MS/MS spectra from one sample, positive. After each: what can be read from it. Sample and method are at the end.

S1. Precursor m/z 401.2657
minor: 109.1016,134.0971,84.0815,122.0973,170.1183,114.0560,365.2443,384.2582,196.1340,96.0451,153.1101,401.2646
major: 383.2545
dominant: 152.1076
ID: C20H37N2O6+; most likely C20H36N2O6 as [M+H]+. No structure assigned. tR 6.5 min.
Fragment ions: 401.2646: precursor; 383.2545: C20H35N2O5+; 365.2443: C20H33N2O4+; 196.1340: C11H18NO2+; 170.1183: C9H16NO2+; 152.1076: C9H14NO+; 134.0971: C9H12N+; 122.0973: C8H12N+; 114.0560: C5H8NO2+; 109.1016: C8H13+; 96.0451: C5H6NO+; 84.0815: C5H10N+
Possible structures for C20H36N2O6 [M+H]+ (probability): C=C(C)CC(NC(=O)C(CO)NC(=O)CCCCC(C)C)C(O)C1(CO)CO1 (in silico) (19%); other (81%)

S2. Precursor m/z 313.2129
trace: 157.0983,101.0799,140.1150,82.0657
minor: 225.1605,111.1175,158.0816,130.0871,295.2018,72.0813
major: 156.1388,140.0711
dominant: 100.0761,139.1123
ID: Composition C16H29N2O4+; not identified further. tR 6.5 min.
Fragment ions: 295.2018: C16H27N2O3+; 225.1605: C12H21N2O2+; 158.0816: C7H12NO3+; 157.0983: C7H13N2O2+; 156.1388: C9H18NO+; 140.0711: C7H10NO2+; 139.1123: C9H15O+; 130.0871: C6H12NO2+; 111.1175: C8H15+; 100.0761: C5H10NO+; 82.0657: C5H8N+; 72.0813: C4H10N+

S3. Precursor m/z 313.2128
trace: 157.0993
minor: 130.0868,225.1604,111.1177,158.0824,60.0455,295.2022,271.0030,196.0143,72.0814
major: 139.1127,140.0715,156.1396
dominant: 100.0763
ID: Composition C16H29N2O4+; not identified further. tR 6.6 min.
Fragment ions: 295.2022: C16H27N2O3+; 225.1604: C12H21N2O2+; 158.0824: C7H12NO3+; 156.1396: C9H18NO+; 140.0715: C7H10NO2+; 139.1127: C9H15O+; 130.0868: C6H12NO2+; 111.1177: C8H15+; 100.0763: C5H10NO+; 72.0814: C4H10N+; 60.0455: C2H6NO+

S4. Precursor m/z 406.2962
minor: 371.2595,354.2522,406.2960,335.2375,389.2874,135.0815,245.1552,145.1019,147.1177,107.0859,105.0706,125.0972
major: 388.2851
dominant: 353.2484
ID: Composition C24H40NO4+; not identified further. tR 6.6 min.
Fragment ions: 406.2960: precursor; 388.2851: C24H38NO3+; 371.2595: C24H35O3+; 353.2484: C24H33O2+; 335.2375: C24H31O+; 245.1552: C16H21O2+; 147.1177: C11H15+; 145.1019: C11H13+; 135.0815: C9H11O+; 125.0972: C8H13O+; 107.0859: C8H11+; 105.0706: C8H9+

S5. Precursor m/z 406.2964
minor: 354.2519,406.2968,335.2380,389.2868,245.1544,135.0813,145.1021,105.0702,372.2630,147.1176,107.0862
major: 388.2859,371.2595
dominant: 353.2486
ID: Composition C24H40NO4+; not identified further. Likely class: Steroids and steroid derivatives. tR 6.6 min.
Fragment ions: 406.2968: precursor; 388.2859: C24H38NO3+; 371.2595: C24H35O3+; 353.2486: C24H33O2+; 335.2380: C24H31O+; 245.1544: C16H21O2+; 147.1176: C11H15+; 145.1021: C11H13+; 135.0813: C9H11O+; 107.0862: C8H11+; 105.0702: C8H9+

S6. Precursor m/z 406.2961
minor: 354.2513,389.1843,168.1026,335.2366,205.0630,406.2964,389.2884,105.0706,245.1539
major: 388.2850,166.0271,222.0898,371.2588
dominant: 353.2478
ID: Composition C24H40NO4+; not identified further. tR 6.6 min.
Fragment ions: 406.2964: precursor; 388.2850: C24H38NO3+; 371.2588: C24H35O3+; 353.2478: C24H33O2+; 335.2366: C24H31O+; 245.1539: C16H21O2+; 222.0898: C12H14O4+•; 168.1026: C9H14NO2+; 166.0271: C8H6O4+•; 105.0706: C8H9+

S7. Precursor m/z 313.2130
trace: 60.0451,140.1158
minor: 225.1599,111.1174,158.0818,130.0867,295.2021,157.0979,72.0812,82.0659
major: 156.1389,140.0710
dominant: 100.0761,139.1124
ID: Composition C16H29N2O4+; not identified further. tR 6.6 min.
Fragment ions: 295.2021: C16H27N2O3+; 225.1599: C12H21N2O2+; 158.0818: C7H12NO3+; 157.0979: C7H13N2O2+; 156.1389: C9H18NO+; 140.0710: C7H10NO2+; 139.1124: C9H15O+; 130.0867: C6H12NO2+; 111.1174: C8H15+; 100.0761: C5H10NO+; 82.0659: C5H8N+; 72.0812: C4H10N+; 60.0451: C2H6NO+

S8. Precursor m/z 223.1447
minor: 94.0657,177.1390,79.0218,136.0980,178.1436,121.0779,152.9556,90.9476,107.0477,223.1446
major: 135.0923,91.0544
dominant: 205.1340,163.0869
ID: Composition C12H19N2O2+; not identified further. tR 6.6 min.
Fragment ions: 223.1446: precursor; 205.1340: C12H17N2O+; 177.1390: C11H17N2+; 163.0869: C9H11N2O+; 135.0923: C8H11N2+; 94.0657: C6H8N+; 91.0544: C7H7+

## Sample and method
Sample origin: Streptomyces sp. BRA-346
MS platform: ESI-qQTOF Impact II
Study design: Streptomyces sp. BRA-346 was cultured in A1 medium with or without chemical elicitors to induce epoxyketone peptide production. Crude ethyl acetate extracts and 50% methanol C8 fractions were compared by UPLC-MS/MS and molecular networking.
Medium: A1 medium
Dose: 100 ug/ml
Treatment: ampicillin
Title: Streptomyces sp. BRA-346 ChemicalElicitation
